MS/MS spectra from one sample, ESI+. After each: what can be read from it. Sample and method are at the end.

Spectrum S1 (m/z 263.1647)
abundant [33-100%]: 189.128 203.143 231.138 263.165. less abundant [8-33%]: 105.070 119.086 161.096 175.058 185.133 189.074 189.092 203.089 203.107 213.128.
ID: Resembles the [M+H]+ spectrum of parthenolide (C=C1C(=O)OC2C1CCC(C)=CCCC1(C)OC21, m/z 249.1485); the precursor differs by +CH2. So [M+H]+ of C16H22O3. Reads as one more CH2 (methylated form or homolog). The formula is firmer than the structure. It comes off at 5.6 min.
Annotated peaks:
105.070 C8H9+
119.086 C9H11+
161.096 C11H13O+
185.133 C14H17+ (loss of C2H6O3)
189.092 C12H13O2+ (loss of C4H10O)
189.128 C13H17O+ (loss of C3H6O2)
203.107 C13H15O2+ (loss of C3H8O)
203.143 C14H19O+ (loss of C2H4O2)
213.128 C15H17O+ (loss of CH6O2)
231.138 C15H19O2+ (loss of CH4O)
263.165 precursor

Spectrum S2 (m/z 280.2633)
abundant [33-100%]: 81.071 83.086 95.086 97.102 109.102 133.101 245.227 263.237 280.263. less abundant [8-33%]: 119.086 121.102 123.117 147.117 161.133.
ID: The ion is C18H34NO+. It comes off at 5.8 min.
Annotated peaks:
81.071 C6H9+
83.086 C6H11+
95.086 C7H11+
97.102 C7H13+
109.102 C8H13+
119.086 C9H11+
121.102 C9H13+
123.117 C9H15+
133.101 C10H13+
147.117 C11H15+
245.227 C18H29+ (loss of H2O + NH3)
263.237 C18H31O+ (loss of NH3)
280.263 precursor

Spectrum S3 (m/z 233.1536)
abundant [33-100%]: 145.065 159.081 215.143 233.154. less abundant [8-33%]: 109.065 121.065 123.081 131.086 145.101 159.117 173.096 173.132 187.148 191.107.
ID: The ion is C15H21O2+. It comes off at 5.6 min.
Annotated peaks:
109.065 C7H9O+
121.065 C8H9O+
123.081 C8H11O+
131.086 C10H11+
145.065 C10H9O+ (loss of C5H12O)
145.101 C11H13+ (loss of C4H8O2)
159.081 C11H11O+ (loss of C4H10O)
159.117 C12H15+ (loss of C3H6O2)
173.096 C12H13O+ (loss of C3H8O)
173.132 C13H17+ (loss of C2H4O2)
187.148 C14H19+ (loss of CH2O2)
191.107 C12H15O2+ (loss of C3H6)
215.143 C15H19O+ (loss of H2O)
233.154 precursor

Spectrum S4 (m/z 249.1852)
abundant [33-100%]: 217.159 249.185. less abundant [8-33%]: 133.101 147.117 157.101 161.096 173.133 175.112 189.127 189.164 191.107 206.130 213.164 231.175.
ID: The ion is C16H25O2+. It comes off at 5.6 min.
Annotated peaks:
133.101 C10H13+
147.117 C11H15+
161.096 C11H13O+ (loss of C5H12O)
173.133 C13H17+ (loss of C3H8O2)
175.112 C12H15O+ (loss of C4H10O)
189.127 C13H17O+ (loss of C3H8O)
189.164 C14H21+ (loss of C2H4O2)
191.107 C12H15O2+ (loss of C4H10)
206.130 C13H18O2+•
213.164 C16H21+ (loss of 2 H2O)
217.159 C15H21O+ (loss of CH4O)
231.175 C16H23O+ (loss of H2O)
249.185 precursor

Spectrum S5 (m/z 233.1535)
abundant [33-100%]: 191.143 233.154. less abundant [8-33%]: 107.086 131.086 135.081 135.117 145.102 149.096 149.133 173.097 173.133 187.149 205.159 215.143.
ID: The ion is C15H21O2+. It comes off at 5.9 min.
Annotated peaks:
107.086 C8H11+
131.086 C10H11+
135.081 C9H11O+ (loss of C6H10O)
135.117 C10H15+ (loss of C5H6O2)
145.102 C11H13+ (loss of C4H8O2)
149.096 C10H13O+ (loss of C5H8O)
149.133 C11H17+ (loss of C4H4O2)
173.097 C12H13O+ (loss of C3H8O)
173.133 C13H17+ (loss of C2H4O2)
187.149 C14H19+ (loss of CH2O2)
191.143 C13H19O+ (loss of C2H2O)
205.159 C14H21O+ (loss of CO)
215.143 C15H19O+ (loss of H2O)
233.154 precursor

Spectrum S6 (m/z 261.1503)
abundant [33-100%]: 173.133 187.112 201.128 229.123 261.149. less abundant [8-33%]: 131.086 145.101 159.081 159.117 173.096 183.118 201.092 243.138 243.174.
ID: The ion is C16H21O3+. It comes off at 5.4 min.
Annotated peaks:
131.086 C10H11+
145.101 C11H13+
159.081 C11H11O+
159.117 C12H15+
173.096 C12H13O+ (loss of C4H8O2)
173.133 C13H17+ (loss of C3H4O3)
183.118 C14H15+ (loss of C2H6O3)
187.112 C13H15O+ (loss of C3H6O2)
201.092 C13H13O2+ (loss of C3H8O)
201.128 C14H17O+ (loss of C2H4O2)
229.123 C15H17O2+ (loss of CH4O)
243.138 C16H19O2+ (loss of H2O)
261.149 precursor

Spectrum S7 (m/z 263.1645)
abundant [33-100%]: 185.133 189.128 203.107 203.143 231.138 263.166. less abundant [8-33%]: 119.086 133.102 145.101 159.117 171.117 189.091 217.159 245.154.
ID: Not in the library, but it fragments like parthenolide (C=C1C(=O)OC2C1CCC(C)=CCCC1(C)OC21) offset by +14.0157 = +CH2. So [M+H]+ of C16H22O3. The scaffold is a hypothesis. It comes off at 5.7 min.
Annotated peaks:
119.086 C9H11+
133.102 C10H13+
145.101 C11H13+
159.117 C12H15+
171.117 C13H15+ (loss of C3H8O3)
185.133 C14H17+ (loss of C2H6O3)
189.091 C12H13O2+ (loss of C4H10O)
189.128 C13H17O+ (loss of C3H6O2)
203.107 C13H15O2+ (loss of C3H8O)
203.143 C14H19O+ (loss of C2H4O2)
217.159 C15H21O+ (loss of CH2O2)
231.138 C15H19O2+ (loss of CH4O)
245.154 C16H21O2+ (loss of H2O)
263.166 precursor

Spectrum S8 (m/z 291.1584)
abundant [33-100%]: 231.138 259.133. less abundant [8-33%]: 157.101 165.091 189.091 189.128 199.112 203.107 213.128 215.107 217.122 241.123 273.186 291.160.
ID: The ion is C17H23O4+. It comes off at 5.4 min.
Annotated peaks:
157.101 C12H13+
165.091 C10H13O2+
189.091 C12H13O2+
189.128 C13H17O+
199.112 C14H15O+ (loss of C3H8O3)
203.107 C13H15O2+ (loss of C4H8O2)
213.128 C15H17O+ (loss of C2H6O3)
215.107 C14H15O2+ (loss of C3H8O2)
217.122 C14H17O2+ (loss of C3H6O2)
231.138 C15H19O2+ (loss of C2H4O2)
241.123 C16H17O2+ (loss of CH6O2)
259.133 C16H19O3+ (loss of CH4O)
291.160 precursor

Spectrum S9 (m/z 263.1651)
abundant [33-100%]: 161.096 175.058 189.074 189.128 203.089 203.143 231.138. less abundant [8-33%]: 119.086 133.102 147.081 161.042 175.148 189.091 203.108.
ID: The ion is C16H23O3+. It comes off at 5.5 min.
Annotated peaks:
119.086 C9H11+
133.102 C10H13+
147.081 C10H11O+
161.096 C11H13O+
175.148 C13H19+ (loss of C3H4O3)
189.091 C12H13O2+ (loss of C4H10O)
189.128 C13H17O+ (loss of C3H6O2)
203.108 C13H15O2+ (loss of C3H8O)
203.143 C14H19O+ (loss of C2H4O2)
231.138 C15H19O2+ (loss of CH4O)

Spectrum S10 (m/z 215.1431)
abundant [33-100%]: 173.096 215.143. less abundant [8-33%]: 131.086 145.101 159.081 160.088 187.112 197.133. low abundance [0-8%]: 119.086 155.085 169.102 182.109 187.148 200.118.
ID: The ion is C15H19O+. It comes off at 5.7 min.
Annotated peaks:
119.086 C9H11+ (loss of C6H8O)
131.086 C10H11+ (loss of C5H8O)
145.101 C11H13+ (loss of C4H6O)
155.085 C12H11+ (loss of C3H8O)
159.081 C11H11O+ (loss of C4H8)
160.088 C11H12O+•
169.102 C13H13+ (loss of C2H6O)
173.096 C12H13O+ (loss of C3H6)
182.109 C14H14+•
187.112 C13H15O+ (loss of C2H4)
187.148 C14H19+ (loss of CO)
197.133 C15H17+ (loss of H2O)
215.143 precursor

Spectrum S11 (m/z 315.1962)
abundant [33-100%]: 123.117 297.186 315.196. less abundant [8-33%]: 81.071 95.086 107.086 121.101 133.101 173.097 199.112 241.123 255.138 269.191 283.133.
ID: The ion is C20H27O3+. It comes off at 5.4 min.
Annotated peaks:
81.071 C6H9+
95.086 C7H11+
107.086 C8H11+
121.101 C9H13+
123.117 C9H15+
133.101 C10H13+
173.097 C12H13O+
199.112 C14H15O+
241.123 C16H17O2+ (loss of C4H10O)
255.138 C17H19O2+ (loss of C3H8O)
269.191 C19H25O+ (loss of CH2O2)
297.186 C20H25O2+ (loss of H2O)
315.196 precursor

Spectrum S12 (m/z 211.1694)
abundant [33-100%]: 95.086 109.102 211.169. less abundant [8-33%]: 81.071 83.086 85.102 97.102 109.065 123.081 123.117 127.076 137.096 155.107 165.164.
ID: C13H23O2+; most likely C13H22O2 as [M+H]+. No structure assigned. It comes off at 5.9 min.
Annotated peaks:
81.071 C6H9+
83.086 C6H11+
85.102 C6H13+
95.086 C7H11+
97.102 C7H13+
109.065 C7H9O+
109.102 C8H13+
123.081 C8H11O+ (loss of C5H12O)
123.117 C9H15+ (loss of C4H8O2)
127.076 C7H11O2+ (loss of C6H12)
137.096 C9H13O+ (loss of C4H10O)
155.107 C9H15O2+ (loss of C4H8)
165.164 C12H21+ (loss of CH2O2)
211.169 precursor

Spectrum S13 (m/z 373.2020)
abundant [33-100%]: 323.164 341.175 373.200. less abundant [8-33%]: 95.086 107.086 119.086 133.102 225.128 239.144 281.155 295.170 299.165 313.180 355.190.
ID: The ion is C22H29O5+. It comes off at 5.4 min.
Annotated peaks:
95.086 C7H11+
107.086 C8H11+
119.086 C9H11+
133.102 C10H13+
225.128 C16H17O+
239.144 C17H19O+
281.155 C19H21O2+ (loss of C3H8O3)
295.170 C20H23O2+ (loss of C2H6O3)
299.165 C19H23O3+ (loss of C3H6O2)
313.180 C20H25O3+ (loss of C2H4O2)
323.164 C21H23O3+ (loss of CH6O2)
341.175 C21H25O4+ (loss of CH4O)
355.190 C22H27O4+ (loss of H2O)
373.200 precursor

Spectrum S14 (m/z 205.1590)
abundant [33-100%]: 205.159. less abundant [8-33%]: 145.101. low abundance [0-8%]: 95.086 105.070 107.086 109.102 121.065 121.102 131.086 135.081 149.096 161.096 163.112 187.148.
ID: The ion is C14H21O+. It comes off at 5.8 min.
Annotated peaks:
95.086 C7H11+
105.070 C8H9+
107.086 C8H11+ (loss of C6H10O)
109.102 C8H13+ (loss of C6H8O)
121.065 C8H9O+ (loss of C6H12)
121.102 C9H13+ (loss of C5H8O)
131.086 C10H11+ (loss of C4H10O)
135.081 C9H11O+ (loss of C5H10)
145.101 C11H13+ (loss of C3H8O)
149.096 C10H13O+ (loss of C4H8)
161.096 C11H13O+ (loss of C3H8)
163.112 C11H15O+ (loss of C3H6)
187.148 C14H19+ (loss of H2O)
205.159 precursor

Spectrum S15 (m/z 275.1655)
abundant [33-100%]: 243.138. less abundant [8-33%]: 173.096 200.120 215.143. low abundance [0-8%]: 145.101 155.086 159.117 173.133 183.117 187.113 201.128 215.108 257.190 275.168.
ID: The ion is C17H23O3+. It comes off at 5.5 min.
Annotated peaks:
145.101 C11H13+
155.086 C12H11+
159.117 C12H15+
173.096 C12H13O+
173.133 C13H17+
183.117 C14H15+ (loss of C3H8O3)
187.113 C13H15O+ (loss of C4H8O2)
201.128 C14H17O+ (loss of C3H6O2)
215.108 C14H15O2+ (loss of C3H8O)
215.143 C15H19O+ (loss of C2H4O2)
243.138 C16H19O2+ (loss of CH4O)
275.168 precursor

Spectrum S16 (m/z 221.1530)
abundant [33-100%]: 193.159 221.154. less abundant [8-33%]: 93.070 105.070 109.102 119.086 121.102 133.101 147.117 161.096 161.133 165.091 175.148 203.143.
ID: The ion is C14H21O2+. It comes off at 5.5 min.
Annotated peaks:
93.070 C7H9+
105.070 C8H9+
109.102 C8H13+
119.086 C9H11+
121.102 C9H13+
133.101 C10H13+ (loss of C4H8O2)
147.117 C11H15+ (loss of C3H6O2)
161.096 C11H13O+ (loss of C3H8O)
161.133 C12H17+ (loss of C2H4O2)
165.091 C10H13O2+ (loss of C4H8)
175.148 C13H19+ (loss of CH2O2)
193.159 C13H21O+ (loss of CO)
203.143 C14H19O+ (loss of H2O)
221.154 precursor

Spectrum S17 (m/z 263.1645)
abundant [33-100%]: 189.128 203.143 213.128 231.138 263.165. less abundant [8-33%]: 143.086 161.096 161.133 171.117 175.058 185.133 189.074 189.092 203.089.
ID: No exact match. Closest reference: Damsin, C=C1C(=O)OC2C1CCC(C)C1CCC(=O)C12C ([M+H]+ 249.1485), shifted by +14.0157 (+CH2). So [M+H]+ of C16H22O3. The scaffold is a hypothesis. It comes off at 5.6 min.
Annotated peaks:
143.086 C11H11+
161.096 C11H13O+
161.133 C12H17+
171.117 C13H15+ (loss of C3H8O3)
185.133 C14H17+ (loss of C2H6O3)
189.092 C12H13O2+ (loss of C4H10O)
189.128 C13H17O+ (loss of C3H6O2)
203.143 C14H19O+ (loss of C2H4O2)
213.128 C15H17O+ (loss of CH6O2)
231.138 C15H19O2+ (loss of CH4O)
263.165 precursor

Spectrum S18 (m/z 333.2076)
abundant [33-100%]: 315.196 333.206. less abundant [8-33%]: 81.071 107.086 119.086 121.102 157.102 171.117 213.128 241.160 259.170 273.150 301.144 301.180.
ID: The ion is C20H29O4+. It comes off at 5.5 min.
Annotated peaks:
81.071 C6H9+
107.086 C8H11+
119.086 C9H11+
121.102 C9H13+
157.102 C12H13+
171.117 C13H15+
213.128 C15H17O+
241.160 C17H21O+ (loss of C3H8O3)
259.170 C17H23O2+ (loss of C3H6O2)
273.150 C17H21O3+ (loss of C3H8O)
301.180 C19H25O3+ (loss of CH4O)
315.196 C20H27O3+ (loss of H2O)
333.206 precursor

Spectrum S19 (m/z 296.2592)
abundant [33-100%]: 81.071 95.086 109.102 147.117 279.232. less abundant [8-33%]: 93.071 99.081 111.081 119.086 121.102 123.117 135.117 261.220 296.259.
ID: The ion is C18H34NO2+. It comes off at 5.9 min.
Annotated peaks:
81.071 C6H9+
93.071 C7H9+
95.086 C7H11+
99.081 C6H11O+
109.102 C8H13+
111.081 C7H11O+
119.086 C9H11+
121.102 C9H13+
123.117 C9H15+
135.117 C10H15+
147.117 C11H15+
279.232 C18H31O2+ (loss of NH3)
296.259 precursor

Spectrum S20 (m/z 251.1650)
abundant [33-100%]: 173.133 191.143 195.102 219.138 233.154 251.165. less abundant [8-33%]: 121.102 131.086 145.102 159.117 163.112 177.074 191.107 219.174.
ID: C15H23O3+; most likely C15H22O3 as [M+H]+. No structure assigned. It comes off at 5.4 min.
Annotated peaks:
121.102 C9H13+
131.086 C10H11+
145.102 C11H13+
159.117 C12H15+ (loss of C3H8O3)
163.112 C11H15O+ (loss of C4H8O2)
173.133 C13H17+ (loss of C2H6O3)
191.107 C12H15O2+ (loss of C3H8O)
191.143 C13H19O+ (loss of C2H4O2)
195.102 C11H15O3+ (loss of C4H8)
219.138 C14H19O2+ (loss of CH4O)
233.154 C15H21O2+ (loss of H2O)
251.165 precursor

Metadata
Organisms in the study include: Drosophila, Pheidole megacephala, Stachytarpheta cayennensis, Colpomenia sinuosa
Acquired on: Q Exactive
Extract: methanol (100%)
Material: seawater dissolved organic matter
Method: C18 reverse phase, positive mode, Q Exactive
Latitude and longitude as deposited: 21.64 N, 158.06 W
Dataset: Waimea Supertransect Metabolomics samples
